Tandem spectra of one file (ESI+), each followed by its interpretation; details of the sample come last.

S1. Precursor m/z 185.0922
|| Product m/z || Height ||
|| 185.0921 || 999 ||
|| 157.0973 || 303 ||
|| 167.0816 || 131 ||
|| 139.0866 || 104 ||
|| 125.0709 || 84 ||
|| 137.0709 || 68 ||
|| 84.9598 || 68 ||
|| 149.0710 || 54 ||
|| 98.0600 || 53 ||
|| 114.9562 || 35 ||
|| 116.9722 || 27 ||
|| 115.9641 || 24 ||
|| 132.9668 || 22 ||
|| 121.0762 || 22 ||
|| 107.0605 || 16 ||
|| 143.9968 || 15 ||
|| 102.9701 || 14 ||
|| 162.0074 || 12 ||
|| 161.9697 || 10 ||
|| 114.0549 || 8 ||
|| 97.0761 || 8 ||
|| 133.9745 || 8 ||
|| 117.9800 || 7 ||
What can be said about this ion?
The ion is C8H13N2O3+. (p = 0.99). Observed at 0.8 min.
Peak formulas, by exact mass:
  98.0600 C5H8NO+ (C3H5NO2 lost)
  107.0605 C6H7N2+ (C2H6O3 lost)
  121.0762 C7H9N2+ (CH2O2 + H2O lost)
  125.0709 C6H9N2O+ (C2H4O2 lost)
  137.0709 C7H9N2O+ (CH4O2 lost)
  139.0866 C7H11N2O+ (CH2O2 lost)
  149.0710 C8H9N2O+ (2 H2O lost)
  157.0973 C7H13N2O2+ (CO lost)
  167.0816 C8H11N2O2+ (H2O lost)
  185.0921 C8H13N2O3+ precursor

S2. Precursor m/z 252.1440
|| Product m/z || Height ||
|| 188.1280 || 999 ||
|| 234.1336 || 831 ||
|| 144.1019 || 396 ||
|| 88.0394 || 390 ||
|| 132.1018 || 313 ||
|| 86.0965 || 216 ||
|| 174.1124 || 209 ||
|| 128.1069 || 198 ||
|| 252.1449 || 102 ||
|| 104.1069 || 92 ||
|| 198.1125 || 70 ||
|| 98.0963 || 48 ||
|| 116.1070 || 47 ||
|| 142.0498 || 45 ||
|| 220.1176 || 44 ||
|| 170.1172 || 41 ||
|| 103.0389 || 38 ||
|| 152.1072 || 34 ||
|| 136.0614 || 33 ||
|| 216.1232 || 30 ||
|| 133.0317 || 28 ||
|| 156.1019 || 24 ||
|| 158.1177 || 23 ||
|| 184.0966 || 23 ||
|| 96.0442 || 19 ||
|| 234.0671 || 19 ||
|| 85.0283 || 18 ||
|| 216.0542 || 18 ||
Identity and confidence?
C10H22NO6+; most likely C10H21NO6 as [M+H]+. No structure assigned. Likely class: Carboxylic acids and derivatives. (p = 0.99). Observed at 0.7 min.
Peak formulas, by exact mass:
  86.0965 C5H12N+
  88.0394 C3H6NO2+
  98.0963 C6H12N+
  104.1069 C5H14NO+
  116.1070 C6H14NO+
  128.1069 C7H14NO+
  132.1018 C6H14NO2+
  144.1019 C7H14NO2+
  170.1172 C9H16NO2+ (CH6O4 lost)
  174.1124 C8H16NO3+ (C2H6O3 lost)
  188.1280 C9H18NO3+ (CH2O2 + H2O lost)
  198.1125 C10H16NO3+ (3 H2O lost)
  220.1176 C9H18NO5+ (CH4O lost)
  234.1336 C10H20NO5+ (H2O lost)
  252.1449 C10H22NO6+ precursor

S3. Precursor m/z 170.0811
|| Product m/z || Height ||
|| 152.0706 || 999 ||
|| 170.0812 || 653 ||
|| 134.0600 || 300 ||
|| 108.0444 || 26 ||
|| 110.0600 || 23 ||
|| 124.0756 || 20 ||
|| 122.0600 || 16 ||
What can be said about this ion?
The ion is C8H12NO3+. Likely class: Pyridines and derivatives. (p = 1.00). Observed at 0.6 min.
Peak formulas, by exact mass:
  134.0600 C8H8NO+ (2 H2O lost)
  152.0706 C8H10NO2+ (H2O lost)
  170.0812 C8H12NO3+ precursor

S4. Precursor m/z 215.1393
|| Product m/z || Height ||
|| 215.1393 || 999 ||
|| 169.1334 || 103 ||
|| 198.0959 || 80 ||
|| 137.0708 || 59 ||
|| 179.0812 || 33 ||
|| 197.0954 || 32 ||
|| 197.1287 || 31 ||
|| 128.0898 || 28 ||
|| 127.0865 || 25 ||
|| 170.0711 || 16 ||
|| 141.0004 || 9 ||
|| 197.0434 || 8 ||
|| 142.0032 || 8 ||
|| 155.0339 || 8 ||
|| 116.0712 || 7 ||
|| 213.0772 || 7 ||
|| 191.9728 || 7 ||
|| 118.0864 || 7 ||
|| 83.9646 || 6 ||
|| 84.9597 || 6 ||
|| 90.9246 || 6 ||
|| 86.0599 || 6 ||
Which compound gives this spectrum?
C10H19N2O3+; most likely C10H18N2O3 as [M+H]+. No structure assigned. (p = 0.93). Observed at 0.9 min.
Peak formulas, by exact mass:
  86.0599 C4H8NO+
  116.0712 C5H10NO2+ (C5H9NO lost)
  118.0864 C5H12NO2+ (C5H7NO lost)
  127.0865 C6H11N2O+ (C4H8O2 lost)
  137.0708 C7H9N2O+ (C3H10O2 lost)
  169.1334 C9H17N2O+ (CH2O2 lost)
  197.1287 C10H17N2O2+ (H2O lost)
  215.1393 C10H19N2O3+ precursor
Candidates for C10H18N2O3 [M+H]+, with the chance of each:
  Dethiobiotin, CC1NC(=O)NC1CCCCCC(=O)O: 0.22
  H-Pro-Val-OH, CC(C)C(NC(=O)C1CCCN1)C(=O)O: 0.12
  other: 0.66

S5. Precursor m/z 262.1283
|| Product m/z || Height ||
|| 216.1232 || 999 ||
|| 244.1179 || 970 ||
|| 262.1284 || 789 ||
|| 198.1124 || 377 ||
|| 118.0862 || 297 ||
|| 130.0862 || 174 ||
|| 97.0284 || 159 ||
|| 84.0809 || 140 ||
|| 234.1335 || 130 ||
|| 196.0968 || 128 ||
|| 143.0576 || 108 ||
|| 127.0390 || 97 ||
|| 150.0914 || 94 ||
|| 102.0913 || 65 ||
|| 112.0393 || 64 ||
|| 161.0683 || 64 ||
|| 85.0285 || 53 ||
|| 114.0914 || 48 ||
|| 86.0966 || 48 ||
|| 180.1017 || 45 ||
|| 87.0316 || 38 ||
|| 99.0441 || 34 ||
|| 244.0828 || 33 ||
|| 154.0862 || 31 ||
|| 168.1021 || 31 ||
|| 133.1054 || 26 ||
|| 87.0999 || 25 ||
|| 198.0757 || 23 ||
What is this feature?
The ion is C11H20NO6+. Likely class: Carboxylic acids and derivatives. (p = 1.00). Observed at 0.6 min.
Peak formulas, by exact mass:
  84.0809 C5H10N+
  85.0285 C4H5O2+
  86.0966 C5H12N+
  97.0284 C5H5O2+
  102.0913 C5H12NO+
  112.0393 C5H6NO2+
  114.0914 C6H12NO+
  118.0862 C5H12NO2+
  127.0390 C6H7O3+
  130.0862 C6H12NO2+
  150.0914 C9H12NO+
  180.1017 C10H14NO2+ (CH6O4 lost)
  196.0968 C10H14NO3+ (CH6O3 lost)
  198.1124 C10H16NO3+ (CH2O2 + H2O lost)
  216.1232 C10H18NO4+ (CH2O2 lost)
  234.1335 C10H20NO5+ (CO lost)
  244.1179 C11H18NO5+ (H2O lost)
  262.1284 C11H20NO6+ precursor

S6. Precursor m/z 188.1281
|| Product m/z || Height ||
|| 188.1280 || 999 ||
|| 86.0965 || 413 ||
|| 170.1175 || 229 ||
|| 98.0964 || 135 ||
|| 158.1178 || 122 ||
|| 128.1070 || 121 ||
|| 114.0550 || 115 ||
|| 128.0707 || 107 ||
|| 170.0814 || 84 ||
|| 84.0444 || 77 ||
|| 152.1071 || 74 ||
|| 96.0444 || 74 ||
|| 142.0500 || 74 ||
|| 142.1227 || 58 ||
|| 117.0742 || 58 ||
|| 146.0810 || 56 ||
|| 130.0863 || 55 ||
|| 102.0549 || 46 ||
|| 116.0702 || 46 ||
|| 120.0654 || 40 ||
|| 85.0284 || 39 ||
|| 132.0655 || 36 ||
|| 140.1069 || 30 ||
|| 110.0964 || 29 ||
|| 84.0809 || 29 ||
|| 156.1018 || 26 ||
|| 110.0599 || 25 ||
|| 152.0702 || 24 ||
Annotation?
The ion is C9H18NO3+. May be an in-source fragment. (p = 0.98). Observed at 0.7 min.
Peak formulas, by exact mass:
  84.0444 C4H6NO+
  84.0809 C5H10N+
  85.0284 C4H5O2+
  86.0965 C5H12N+
  96.0444 C5H6NO+ (C4H12O2 lost)
  98.0964 C6H12N+ (C3H6O3 lost)
  102.0549 C4H8NO2+ (C5H10O lost)
  110.0599 C6H8NO+ (C3H10O2 lost)
  110.0964 C7H12N+ (C2H6O3 lost)
  114.0550 C5H8NO2+ (C4H10O lost)
  116.0702 C5H10NO2+ (C4H8O lost)
  120.0654 C4H10NO3+ (C5H8 lost)
  128.0707 C6H10NO2+ (C3H8O lost)
  128.1070 C7H14NO+ (C2H4O2 lost)
  130.0863 C6H12NO2+ (C3H6O lost)
  132.0655 C5H10NO3+ (C4H8 lost)
  140.1069 C8H14NO+ (CH4O2 lost)
  142.1227 C8H16NO+ (CH2O2 lost)
  146.0810 C6H12NO3+ (C3H6 lost)
  152.1071 C9H14NO+ (2 H2O lost)
  156.1018 C8H14NO2+ (CH4O lost)
  158.1178 C8H16NO2+ (CH2O lost)
  170.1175 C9H16NO2+ (H2O lost)
  188.1280 C9H18NO3+ precursor

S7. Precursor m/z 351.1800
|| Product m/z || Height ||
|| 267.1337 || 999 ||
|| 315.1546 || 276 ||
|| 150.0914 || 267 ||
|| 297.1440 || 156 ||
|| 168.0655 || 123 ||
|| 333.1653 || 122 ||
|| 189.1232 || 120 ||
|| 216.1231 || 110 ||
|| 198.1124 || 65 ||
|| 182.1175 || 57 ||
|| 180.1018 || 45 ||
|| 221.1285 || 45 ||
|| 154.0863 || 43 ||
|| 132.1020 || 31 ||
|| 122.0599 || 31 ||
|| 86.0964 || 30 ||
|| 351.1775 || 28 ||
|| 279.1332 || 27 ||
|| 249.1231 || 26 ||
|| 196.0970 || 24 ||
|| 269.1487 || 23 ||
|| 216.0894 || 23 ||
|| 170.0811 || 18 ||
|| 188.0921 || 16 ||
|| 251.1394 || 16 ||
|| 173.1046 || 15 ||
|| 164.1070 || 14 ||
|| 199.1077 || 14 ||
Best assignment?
Unassigned. Observed at 0.7 min.

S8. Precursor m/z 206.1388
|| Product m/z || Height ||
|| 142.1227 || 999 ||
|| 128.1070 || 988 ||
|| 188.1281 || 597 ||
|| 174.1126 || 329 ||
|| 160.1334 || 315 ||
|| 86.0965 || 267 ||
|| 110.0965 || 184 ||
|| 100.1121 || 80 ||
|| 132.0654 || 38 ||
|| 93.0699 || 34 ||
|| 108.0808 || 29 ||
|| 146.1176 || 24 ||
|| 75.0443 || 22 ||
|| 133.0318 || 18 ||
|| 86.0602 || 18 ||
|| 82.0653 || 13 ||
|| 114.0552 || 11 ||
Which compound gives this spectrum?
C9H20NO4+; most likely C9H19NO4 as [M+H]+. No structure assigned. (p = 0.99). Observed at 0.9 min.
Peak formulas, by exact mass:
  86.0965 C5H12N+
  100.1121 C6H14N+
  110.0965 C7H12N+ (C2H8O4 lost)
  128.1070 C7H14NO+ (C2H6O3 lost)
  142.1227 C8H16NO+ (CH2O2 + H2O lost)
  160.1334 C8H18NO2+ (CH2O2 lost)
  174.1126 C8H16NO3+ (CH4O lost)
  188.1281 C9H18NO3+ (H2O lost)
Candidates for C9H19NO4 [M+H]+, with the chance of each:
  CC(C)CC(NC(C)C(O)O)C(=O)O: 0.24
  other: 0.76

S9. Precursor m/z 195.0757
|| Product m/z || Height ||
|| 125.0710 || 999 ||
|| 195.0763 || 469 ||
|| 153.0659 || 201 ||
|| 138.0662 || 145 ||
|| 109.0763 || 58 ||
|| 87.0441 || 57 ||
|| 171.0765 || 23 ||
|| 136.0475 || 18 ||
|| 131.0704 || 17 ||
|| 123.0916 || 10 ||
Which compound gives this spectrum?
The ion is C9H11N2O3+. (p = 0.98). Observed at 0.8 min.
Peak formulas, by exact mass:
  87.0441 C4H7O2+
  109.0763 C6H9N2+ (C3H2O3 lost)
  125.0710 C6H9N2O+ (C3H2O2 lost)
  153.0659 C7H9N2O2+ (C2H2O lost)
  195.0763 C9H11N2O3+ precursor

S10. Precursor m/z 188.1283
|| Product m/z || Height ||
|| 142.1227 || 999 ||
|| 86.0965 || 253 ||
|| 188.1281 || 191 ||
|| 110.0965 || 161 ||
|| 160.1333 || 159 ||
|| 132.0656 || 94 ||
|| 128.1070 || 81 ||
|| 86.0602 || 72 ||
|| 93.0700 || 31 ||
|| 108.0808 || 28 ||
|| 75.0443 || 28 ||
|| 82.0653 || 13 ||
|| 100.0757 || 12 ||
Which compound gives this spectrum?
The ion is C9H18NO3+. Likely class: Carboxylic acids and derivatives. (p = 0.99). Observed at 1.1 min.
Peak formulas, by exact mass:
  86.0602 C4H8NO+
  86.0965 C5H12N+
  110.0965 C7H12N+ (C2H6O3 lost)
  128.1070 C7H14NO+ (C2H4O2 lost)
  132.0656 C5H10NO3+ (C4H8 lost)
  142.1227 C8H16NO+ (CH2O2 lost)
  160.1333 C8H18NO2+ (CO lost)
  188.1281 C9H18NO3+ precursor

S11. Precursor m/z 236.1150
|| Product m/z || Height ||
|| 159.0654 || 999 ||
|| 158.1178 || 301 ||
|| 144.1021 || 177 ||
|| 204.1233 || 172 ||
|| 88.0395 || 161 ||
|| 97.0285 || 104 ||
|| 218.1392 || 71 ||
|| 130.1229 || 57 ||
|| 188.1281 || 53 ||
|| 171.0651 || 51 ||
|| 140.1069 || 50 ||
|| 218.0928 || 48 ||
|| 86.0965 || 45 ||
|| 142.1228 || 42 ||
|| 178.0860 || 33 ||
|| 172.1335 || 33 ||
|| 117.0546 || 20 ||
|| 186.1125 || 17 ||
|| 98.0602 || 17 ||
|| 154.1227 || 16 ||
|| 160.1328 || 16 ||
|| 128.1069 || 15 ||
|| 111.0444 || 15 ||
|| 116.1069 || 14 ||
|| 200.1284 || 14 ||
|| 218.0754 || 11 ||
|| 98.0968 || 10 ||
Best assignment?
No confident match or formula. Observed at 1.3 min.

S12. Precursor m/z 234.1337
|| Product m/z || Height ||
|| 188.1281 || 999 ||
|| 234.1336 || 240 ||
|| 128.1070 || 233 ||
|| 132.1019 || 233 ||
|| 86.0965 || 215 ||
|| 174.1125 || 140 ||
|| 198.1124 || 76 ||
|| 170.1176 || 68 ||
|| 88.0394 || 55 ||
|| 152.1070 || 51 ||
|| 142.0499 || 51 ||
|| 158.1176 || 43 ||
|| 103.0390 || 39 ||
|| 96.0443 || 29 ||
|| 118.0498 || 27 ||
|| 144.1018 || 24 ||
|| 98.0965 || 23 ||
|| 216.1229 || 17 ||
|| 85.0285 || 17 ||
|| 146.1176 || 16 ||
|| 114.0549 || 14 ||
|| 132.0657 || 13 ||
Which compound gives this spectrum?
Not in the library, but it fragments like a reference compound (CC(C)CC(NCC(O)C(O)CO)C(=O)O) offset by -2.0157 = -H2. That gives C10H19NO5 ([M+H]+). The formula is firmer than the structure. Observed at 0.8 min.
Peak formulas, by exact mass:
  85.0285 C4H5O2+
  86.0965 C5H12N+
  88.0394 C3H6NO2+
  98.0965 C6H12N+
  132.1019 C6H14NO2+
  144.1018 C7H14NO2+ (C3H6O3 lost)
  152.1070 C9H14NO+ (CH6O4 lost)
  170.1176 C9H16NO2+ (CH2O2 + H2O lost)
  188.1281 C9H18NO3+ (CH2O2 lost)
  198.1124 C10H16NO3+ (2 H2O lost)
  216.1229 C10H18NO4+ (H2O lost)
  234.1336 C10H20NO5+ precursor

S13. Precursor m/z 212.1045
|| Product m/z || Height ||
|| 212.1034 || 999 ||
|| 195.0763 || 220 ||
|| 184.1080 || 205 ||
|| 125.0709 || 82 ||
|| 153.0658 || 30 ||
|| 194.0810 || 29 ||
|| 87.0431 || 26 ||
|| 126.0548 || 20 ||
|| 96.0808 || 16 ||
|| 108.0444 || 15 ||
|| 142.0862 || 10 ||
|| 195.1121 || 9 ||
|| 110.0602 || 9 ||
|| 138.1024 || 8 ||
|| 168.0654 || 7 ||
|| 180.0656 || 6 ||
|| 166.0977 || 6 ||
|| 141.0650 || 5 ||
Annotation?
The ion is C9H14N3O3+. (p = 1.00). Observed at 0.7 min.
Peak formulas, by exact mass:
  96.0808 C6H10N+
  108.0444 C6H6NO+
  110.0602 C6H8NO+
  125.0709 C6H9N2O+ (C3H5NO2 lost)
  126.0548 C6H8NO2+ (C3H6N2O lost)
  142.0862 C7H12NO2+ (C2H2N2O lost)
  153.0658 C7H9N2O2+ (C2H5NO lost)
  184.1080 C8H14N3O2+ (CO lost)
  195.0763 C9H11N2O3+ (NH3 lost)
  212.1034 C9H14N3O3+ precursor

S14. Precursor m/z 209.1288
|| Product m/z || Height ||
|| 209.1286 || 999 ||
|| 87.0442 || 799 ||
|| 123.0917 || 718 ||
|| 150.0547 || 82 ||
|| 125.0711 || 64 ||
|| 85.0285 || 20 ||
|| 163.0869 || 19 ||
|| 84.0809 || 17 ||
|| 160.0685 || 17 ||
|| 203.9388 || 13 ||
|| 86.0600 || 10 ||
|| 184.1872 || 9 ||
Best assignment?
The ion is C11H17N2O2+. (p = 0.99). Observed at 0.9 min.
Peak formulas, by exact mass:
  87.0442 C4H7O2+
  123.0917 C7H11N2+ (C4H6O2 lost)
  125.0711 C6H9N2O+ (C5H8O lost)
  150.0547 C8H8NO2+ (C3H9N lost)
  209.1286 C11H17N2O2+ precursor
Candidates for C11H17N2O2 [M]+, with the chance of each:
  CC(=O)OCC[n+]1ccc(N(C)C)cc1 (in silico): 0.13
  CN(C)c1cc[n+](CCCC(=O)O)cc1 (in silico): 0.03
  other: 0.84

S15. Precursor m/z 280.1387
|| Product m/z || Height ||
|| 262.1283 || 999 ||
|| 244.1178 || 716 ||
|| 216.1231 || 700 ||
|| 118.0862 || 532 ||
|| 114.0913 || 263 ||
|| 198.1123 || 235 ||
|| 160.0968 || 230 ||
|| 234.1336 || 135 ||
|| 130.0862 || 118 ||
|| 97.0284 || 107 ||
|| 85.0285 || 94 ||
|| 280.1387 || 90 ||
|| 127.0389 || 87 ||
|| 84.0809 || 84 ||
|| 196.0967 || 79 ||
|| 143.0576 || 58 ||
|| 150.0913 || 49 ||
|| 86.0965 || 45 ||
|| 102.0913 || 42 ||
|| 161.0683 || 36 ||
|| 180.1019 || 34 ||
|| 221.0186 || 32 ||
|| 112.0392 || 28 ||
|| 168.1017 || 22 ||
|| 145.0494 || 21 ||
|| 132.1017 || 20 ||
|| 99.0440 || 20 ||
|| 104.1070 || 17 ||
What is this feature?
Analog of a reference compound (CC(C)CC(NC(C=O)C(O)C(O)C(O)CO)C(=O)O); mass difference -14.0157, -CH2. Ion C11H22NO7+, neutral C11H21NO7. Suggests one CH2 fewer (demethylated form or lower homolog). The link is tentative. Observed at 0.6 min.
Peak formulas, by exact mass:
  85.0285 C4H5O2+
  86.0965 C5H12N+
  97.0284 C5H5O2+
  99.0440 C5H7O2+
  114.0913 C6H12NO+
  118.0862 C5H12NO2+
  127.0389 C6H7O3+
  132.1017 C6H14NO2+
  150.0913 C9H12NO+
  160.0968 C7H14NO3+
  168.1017 C9H14NO2+
  180.1019 C10H14NO2+
  196.0967 C10H14NO3+ (CH8O4 lost)
  198.1123 C10H16NO3+ (CH6O4 lost)
  216.1231 C10H18NO4+ (CH2O2 + H2O lost)
  234.1336 C10H20NO5+ (CH2O2 lost)
  244.1178 C11H18NO5+ (2 H2O lost)
  262.1283 C11H20NO6+ (H2O lost)
  280.1387 C11H22NO7+ precursor

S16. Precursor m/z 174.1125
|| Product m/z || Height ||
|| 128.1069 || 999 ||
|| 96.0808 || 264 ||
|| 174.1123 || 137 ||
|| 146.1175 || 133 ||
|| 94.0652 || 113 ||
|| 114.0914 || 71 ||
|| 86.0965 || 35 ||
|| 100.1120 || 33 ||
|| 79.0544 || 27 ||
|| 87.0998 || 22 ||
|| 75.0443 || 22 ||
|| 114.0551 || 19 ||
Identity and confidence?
The ion is C8H16NO3+. Likely class: Carboxylic acids and derivatives. (p = 1.00). Observed at 0.6 min.
Peak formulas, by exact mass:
  94.0652 C6H8N+ (C2H8O3 lost)
  96.0808 C6H10N+ (C2H6O3 lost)
  114.0914 C6H12NO+ (C2H4O2 lost)
  128.1069 C7H14NO+ (CH2O2 lost)
  146.1175 C7H16NO2+ (CO lost)
  174.1123 C8H16NO3+ precursor

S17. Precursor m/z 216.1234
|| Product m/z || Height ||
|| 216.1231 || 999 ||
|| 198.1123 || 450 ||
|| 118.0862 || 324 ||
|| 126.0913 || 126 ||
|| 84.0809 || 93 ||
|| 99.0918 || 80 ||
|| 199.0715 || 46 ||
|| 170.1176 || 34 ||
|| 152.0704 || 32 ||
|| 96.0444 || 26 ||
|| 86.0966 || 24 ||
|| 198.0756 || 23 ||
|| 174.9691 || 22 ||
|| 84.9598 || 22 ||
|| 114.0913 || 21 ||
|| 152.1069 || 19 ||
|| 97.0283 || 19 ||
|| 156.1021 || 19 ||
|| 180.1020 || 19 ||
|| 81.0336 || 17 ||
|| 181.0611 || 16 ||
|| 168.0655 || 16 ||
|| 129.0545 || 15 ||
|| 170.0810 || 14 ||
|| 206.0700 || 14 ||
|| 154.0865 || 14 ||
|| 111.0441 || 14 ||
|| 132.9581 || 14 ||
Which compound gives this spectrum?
The ion is C10H18NO4+. May be an in-source fragment. (p = 1.00). Observed at 0.6 min.
Peak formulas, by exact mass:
  84.0809 C5H10N+
  86.0966 C5H12N+
  96.0444 C5H6NO+
  97.0283 C5H5O2+
  114.0913 C6H12NO+
  118.0862 C5H12NO2+ (C5H6O2 lost)
  126.0913 C7H12NO+ (C3H6O3 lost)
  152.0704 C8H10NO2+ (C2H8O2 lost)
  152.1069 C9H14NO+ (CH2O2 + H2O lost)
  156.1021 C8H14NO2+ (C2H4O2 lost)
  170.1176 C9H16NO2+ (CH2O2 lost)
  180.1020 C10H14NO2+ (2 H2O lost)
  198.1123 C10H16NO3+ (H2O lost)
  216.1231 C10H18NO4+ precursor

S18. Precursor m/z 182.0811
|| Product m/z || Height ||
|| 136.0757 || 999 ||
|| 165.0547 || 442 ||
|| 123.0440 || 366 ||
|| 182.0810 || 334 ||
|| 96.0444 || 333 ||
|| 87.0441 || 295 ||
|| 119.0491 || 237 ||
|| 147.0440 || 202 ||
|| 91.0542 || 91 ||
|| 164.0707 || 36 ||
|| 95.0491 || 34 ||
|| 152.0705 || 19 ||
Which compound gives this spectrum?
Level 2: Tyrosine | C9H11NO3 | [M+H]+ | NC(Cc1ccc(O)cc1)C(=O)O. Compound class: Carboxylic acids and derivatives. Observed at 0.6 min.
Peak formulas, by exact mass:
  91.0542 C7H7+ (C2H5NO3 lost)
  95.0491 C6H7O+ (C3H5NO2 lost)
  119.0491 C8H7O+ (CH5NO2 lost)
  123.0440 C7H7O2+ (C2H5NO lost)
  136.0757 C8H10NO+ (CH2O2 lost)
  147.0440 C9H7O2+ (H2O + NH3 lost)
  165.0547 C9H9O3+ (NH3 lost)
  182.0810 C9H12NO3+ precursor

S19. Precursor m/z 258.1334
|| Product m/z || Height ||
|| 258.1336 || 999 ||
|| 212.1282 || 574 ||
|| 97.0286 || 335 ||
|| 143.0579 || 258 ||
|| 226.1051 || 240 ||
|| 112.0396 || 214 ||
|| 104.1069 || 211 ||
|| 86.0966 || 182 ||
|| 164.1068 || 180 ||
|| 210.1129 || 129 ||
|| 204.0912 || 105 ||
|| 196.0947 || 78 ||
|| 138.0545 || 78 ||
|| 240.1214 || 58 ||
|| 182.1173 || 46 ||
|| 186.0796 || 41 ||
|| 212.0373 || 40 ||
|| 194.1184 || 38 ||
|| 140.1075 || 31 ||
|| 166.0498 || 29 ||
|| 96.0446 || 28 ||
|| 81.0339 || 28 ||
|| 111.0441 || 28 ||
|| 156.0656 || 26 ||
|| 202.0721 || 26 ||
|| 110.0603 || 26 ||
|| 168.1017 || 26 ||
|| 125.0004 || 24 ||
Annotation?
The ion is C12H20NO5+. (p = 0.99). Observed at 0.9 min.
Peak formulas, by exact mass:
  81.0339 C5H5O+
  86.0966 C5H12N+
  96.0446 C5H6NO+
  97.0286 C5H5O2+
  104.1069 C5H14NO+
  110.0603 C6H8NO+
  111.0441 C6H7O2+
  112.0396 C5H6NO2+
  138.0545 C7H8NO2+
  140.1075 C8H14NO+
  156.0656 C7H10NO3+
  164.1068 C10H14NO+ (C2H6O4 lost)
  168.1017 C9H14NO2+ (C3H6O3 lost)
  182.1173 C10H16NO2+ (C2H4O3 lost)
  194.1184 C11H16NO2+ (CH2O2 + H2O lost)
  202.0721 C8H12NO5+ (C4H8 lost)
  210.1129 C11H16NO3+ (CH4O2 lost)
  212.1282 C11H18NO3+ (CH2O2 lost)
  240.1214 C12H18NO4+ (H2O lost)
  258.1336 C12H20NO5+ precursor

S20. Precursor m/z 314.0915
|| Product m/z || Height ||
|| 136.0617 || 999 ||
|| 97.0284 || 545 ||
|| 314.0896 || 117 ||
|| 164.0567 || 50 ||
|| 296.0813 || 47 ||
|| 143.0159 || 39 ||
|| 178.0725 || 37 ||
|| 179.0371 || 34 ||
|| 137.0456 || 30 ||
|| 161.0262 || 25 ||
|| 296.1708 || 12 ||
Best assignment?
Level 2: 5'-Deoxy-5'-(methylsulfinyl)adenosine | C11H15N5O4S | [M+H]+ | CS(=O)CC1OC(n2cnc3c(N)ncnc32)C(O)C1O. Observed at 1.4 min.
Peak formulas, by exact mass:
  97.0284 C5H5O2+
  136.0617 C5H6N5+ protonated adenine
  143.0159 C6H7O2S+
  164.0567 C6H6N5O+
  178.0725 C7H8N5O+
  314.0896 C11H16N5O4S+ precursor

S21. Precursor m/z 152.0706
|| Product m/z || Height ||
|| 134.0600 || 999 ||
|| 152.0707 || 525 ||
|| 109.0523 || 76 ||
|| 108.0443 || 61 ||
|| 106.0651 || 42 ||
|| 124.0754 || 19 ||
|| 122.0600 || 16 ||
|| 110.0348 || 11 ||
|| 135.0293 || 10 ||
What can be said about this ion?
C8H10NO2+; most likely C8H9NO2 as [M+H]+. No structure assigned. (p = 0.79). Observed at 0.9 min.
Peak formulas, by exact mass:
  106.0651 C7H8N+ (CH2O2 lost)
  108.0443 C6H6NO+ (C2H4O lost)
  134.0600 C8H8NO+ (H2O lost)
  152.0707 C8H10NO2+ precursor

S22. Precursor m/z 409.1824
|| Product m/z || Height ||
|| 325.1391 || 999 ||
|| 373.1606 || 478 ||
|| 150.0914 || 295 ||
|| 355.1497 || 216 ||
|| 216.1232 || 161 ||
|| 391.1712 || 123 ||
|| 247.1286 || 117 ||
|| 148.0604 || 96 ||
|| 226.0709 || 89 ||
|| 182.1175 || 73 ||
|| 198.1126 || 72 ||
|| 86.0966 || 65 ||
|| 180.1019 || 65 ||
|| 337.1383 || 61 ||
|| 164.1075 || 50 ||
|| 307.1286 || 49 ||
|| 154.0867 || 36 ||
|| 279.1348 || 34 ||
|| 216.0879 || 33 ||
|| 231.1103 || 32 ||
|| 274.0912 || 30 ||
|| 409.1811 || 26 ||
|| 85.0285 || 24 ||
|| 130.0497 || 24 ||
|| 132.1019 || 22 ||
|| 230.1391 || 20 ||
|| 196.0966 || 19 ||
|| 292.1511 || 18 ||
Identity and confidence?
C16H29N2O10+; most likely C16H28N2O10 as [M+H]+. No structure assigned. (p = 0.97). Observed at 0.7 min.
Peak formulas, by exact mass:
  86.0966 C5H12N+
  148.0604 C5H10NO4+
  150.0914 C9H12NO+
  164.1075 C10H14NO+
  180.1019 C10H14NO2+
  182.1175 C10H16NO2+
  198.1126 C10H16NO3+
  216.1232 C10H18NO4+
  247.1286 C10H19N2O5+
  307.1286 C15H19N2O5+
  325.1391 C15H21N2O6+ (CH8O4 lost)
  337.1383 C16H21N2O6+ (H8O4 lost)
  355.1497 C16H23N2O7+ (3 H2O lost)
  373.1606 C16H25N2O8+ (2 H2O lost)
  391.1712 C16H27N2O9+ (H2O lost)
  409.1811 C16H29N2O10+ precursor
Candidates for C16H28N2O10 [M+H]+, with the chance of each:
  N-(1-deoxyfructos-1-yl)-valyl-glutamate, CC(C)C(NCC1(O)OCC(O)C(O)C1O)C(=O)NC(CCC(=O)O)C(=O)O: 0.11
  N-(1-deoxyfructos-1-yl)-isoleucyl-aspartate, CCC(C)C(NCC1(O)OCC(O)C(O)C1O)C(=O)NC(CC(=O)O)C(=O)O: 0.03
  CC(C)C(NCC(=O)C(O)C(O)C(O)CO)C(=O)NC(CCC(=O)O)C(=O)O (in silico): 0.03
  other: 0.83

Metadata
Mass spectrometer: Q-Exactive
Preparation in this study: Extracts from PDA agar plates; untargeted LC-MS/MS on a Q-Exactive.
Sample metadata: run type: medium control; medium: PDA agar
Dataset: Fusarium - Serratia Interaction
Repository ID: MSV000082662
